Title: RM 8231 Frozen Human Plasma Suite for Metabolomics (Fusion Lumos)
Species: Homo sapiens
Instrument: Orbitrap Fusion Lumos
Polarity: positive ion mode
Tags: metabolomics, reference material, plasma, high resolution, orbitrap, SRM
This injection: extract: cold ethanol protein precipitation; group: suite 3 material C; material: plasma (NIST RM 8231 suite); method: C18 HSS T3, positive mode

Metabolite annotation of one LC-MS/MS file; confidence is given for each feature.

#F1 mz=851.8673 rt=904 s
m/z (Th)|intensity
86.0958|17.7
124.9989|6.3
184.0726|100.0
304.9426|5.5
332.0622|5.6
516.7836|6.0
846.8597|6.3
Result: Unassigned.

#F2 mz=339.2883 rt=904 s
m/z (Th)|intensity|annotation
55.0538|69.0|C4H7+
57.0331|20.7|C3H5O+
57.0695|68.2|C4H9+
58.0729|10.2|
67.0537|30.5|C5H7+
69.0693|100.0|C5H9+
70.0726|14.6|
71.0850|32.7|C5H11+
79.0538|10.4|C6H7+
81.0692|44.8|C6H9+
83.0849|90.5|C6H11+
84.0881|15.3|
85.1007|16.1|C6H13+
86.0594|9.4|
93.0692|20.3|C7H9+
95.0847|40.1|C7H11+
97.0640|18.2|C6H9O+
97.1005|56.3|C7H13+
98.1040|15.8|
100.0749|14.5|
107.0850|17.2|C8H11+
109.1005|32.0|C8H13+
111.0796|12.7|C7H11O+
111.1159|29.0|C8H15+
114.0907|16.3|
121.1004|30.8|C9H13+
122.1043|9.2|
123.1164|12.9|C9H15+
128.1060|10.3|
135.1163|23.8|C10H15+
136.1194|12.5|
149.1314|10.9|C11H17+
150.1351|9.4|
304.3077|17.7|
322.3174|15.1|
339.2885|39.4|precursor
Result: C21H39O3+; most likely C21H40O4 as [M+H-H2O]+. No structure assigned.

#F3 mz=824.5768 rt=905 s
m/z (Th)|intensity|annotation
60.0802|2.9|
86.0956|13.3|C5H12N+
113.0970|2.5|
124.9995|6.4|C2H6O4P+
184.0726|100.0|C5H15NO4P+
185.0757|19.8|
186.0770|9.1|
341.7940|2.7|
755.3427|2.9|
761.6732|2.6|
Result: Lipid PC 38:5;O (C46H82NO9P, [M+H]+); chains and positions are not fixed.

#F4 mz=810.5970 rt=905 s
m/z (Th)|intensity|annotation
60.0803|3.3|
86.0957|14.2|C5H12N+
87.0991|3.0|
124.9991|7.9|C2H6O4P+
184.0726|100.0|C5H15NO4P+
185.0759|24.0|
186.0771|8.2|
Result: Level 3: PC 38:4 | C46H84NO8P | [M+H]+.

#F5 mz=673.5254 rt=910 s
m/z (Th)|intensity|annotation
60.0804|3.0|
86.0957|11.9|C5H12N+
87.0993|2.2|
124.9991|7.7|C2H6O4P+
184.0726|100.0|C5H15NO4P+
185.0760|31.7|
186.0770|13.9|
Result: sphingomyelin; SM 32:2;O2; C37H73N2O6P; [M+H]+.
